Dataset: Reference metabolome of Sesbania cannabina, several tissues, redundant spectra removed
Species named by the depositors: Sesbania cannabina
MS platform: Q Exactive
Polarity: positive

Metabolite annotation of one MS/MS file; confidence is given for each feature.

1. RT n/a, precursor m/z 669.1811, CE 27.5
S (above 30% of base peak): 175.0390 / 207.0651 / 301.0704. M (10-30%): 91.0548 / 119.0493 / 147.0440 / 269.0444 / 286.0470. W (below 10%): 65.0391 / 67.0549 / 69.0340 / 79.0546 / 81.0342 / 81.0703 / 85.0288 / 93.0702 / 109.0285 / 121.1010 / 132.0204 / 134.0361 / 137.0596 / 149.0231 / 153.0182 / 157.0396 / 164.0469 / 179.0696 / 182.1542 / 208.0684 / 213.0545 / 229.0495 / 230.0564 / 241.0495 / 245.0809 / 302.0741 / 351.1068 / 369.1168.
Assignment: The ion is C33H33O15+. Class: Flavonoids.
Fragment ions: 81.0342: C5H5O+; 91.0548: C7H7+; 119.0493: C8H7O+; 147.0440: C9H7O2+; 149.0231: C8H5O3+; 153.0182: C7H5O4+; 175.0390: C10H7O3+; 207.0651: C11H11O4+; 229.0495: C13H9O4+; 241.0495: C14H9O4+; 269.0444: C15H9O5+; 286.0470: C15H10O6+•; 301.0704: C16H13O6+; 351.1068: C17H19O8+

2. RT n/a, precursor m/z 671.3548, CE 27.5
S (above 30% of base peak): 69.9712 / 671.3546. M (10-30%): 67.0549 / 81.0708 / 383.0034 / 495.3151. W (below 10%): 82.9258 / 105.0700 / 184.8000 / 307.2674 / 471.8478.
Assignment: Not annotated.

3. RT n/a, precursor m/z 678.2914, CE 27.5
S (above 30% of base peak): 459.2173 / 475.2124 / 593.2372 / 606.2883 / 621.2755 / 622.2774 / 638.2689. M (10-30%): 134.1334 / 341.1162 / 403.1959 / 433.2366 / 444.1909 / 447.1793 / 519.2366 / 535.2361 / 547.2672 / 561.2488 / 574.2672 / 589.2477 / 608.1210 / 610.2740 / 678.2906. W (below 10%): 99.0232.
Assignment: Unassigned.

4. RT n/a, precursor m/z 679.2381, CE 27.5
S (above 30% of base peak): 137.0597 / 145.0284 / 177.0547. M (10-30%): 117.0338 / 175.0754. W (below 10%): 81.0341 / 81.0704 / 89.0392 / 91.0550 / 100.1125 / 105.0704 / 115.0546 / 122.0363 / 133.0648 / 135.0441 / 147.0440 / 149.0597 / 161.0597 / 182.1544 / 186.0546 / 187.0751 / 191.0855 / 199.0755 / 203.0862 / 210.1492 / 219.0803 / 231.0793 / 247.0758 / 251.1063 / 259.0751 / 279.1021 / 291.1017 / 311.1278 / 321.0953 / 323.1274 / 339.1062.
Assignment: The ion is C36H39O13+.
Fragment ions: 89.0392: C7H5+; 117.0338: C8H5O+; 137.0597: C8H9O2+; 145.0284: C9H5O2+; 149.0597: C9H9O2+; 161.0597: C10H9O2+; 175.0754: C11H11O2+; 177.0547: C10H9O3+; 191.0855: C15H11+; 219.0803: C16H11O+; 251.1063: C17H15O2+; 279.1021: C18H15O3+; 291.1017: C19H15O3+; 311.1278: C19H19O4+; 323.1274: C20H19O4+

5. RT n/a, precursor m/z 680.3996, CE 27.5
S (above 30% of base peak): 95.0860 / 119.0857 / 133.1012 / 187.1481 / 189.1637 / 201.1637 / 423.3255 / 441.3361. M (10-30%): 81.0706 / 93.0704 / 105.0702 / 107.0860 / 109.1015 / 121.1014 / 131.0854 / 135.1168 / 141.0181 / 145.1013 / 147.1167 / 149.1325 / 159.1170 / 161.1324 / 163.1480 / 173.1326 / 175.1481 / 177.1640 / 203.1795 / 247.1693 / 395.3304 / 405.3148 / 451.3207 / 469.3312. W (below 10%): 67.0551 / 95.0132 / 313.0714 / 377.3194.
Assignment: Likely formula C36H54O11 ([M+NH4]+, ion C36H58NO11+).
Fragment ions: 67.0551: C5H7+; 81.0706: C6H9+; 93.0704: C7H9+; 95.0132: C5H3O2+; 95.0860: C7H11+; 105.0702: C8H9+; 107.0860: C8H11+; 109.1015: C8H13+; 119.0857: C9H11+; 121.1014: C9H13+; 131.0854: C10H11+; 133.1012: C10H13+; 135.1168: C10H15+; 141.0181: C6H5O4+; 145.1013: C11H13+; 147.1167: C11H15+; 149.1325: C11H17+; 159.1170: C12H15+; 161.1324: C12H17+; 163.1480: C12H19+; 173.1326: C13H17+; 175.1481: C13H19+; 177.1640: C13H21+; 187.1481: C14H19+; 189.1637: C14H21+; 201.1637: C15H21+; 203.1795: C15H23+; 247.1693: C16H23O2+; 313.0714: C17H13O6+; 377.3194: C28H41+; 395.3304: C28H43O+; 405.3148: C29H41O+; 423.3255: C29H43O2+; 441.3361: C29H45O3+; 451.3207: C30H43O3+; 469.3312: C30H45O4+
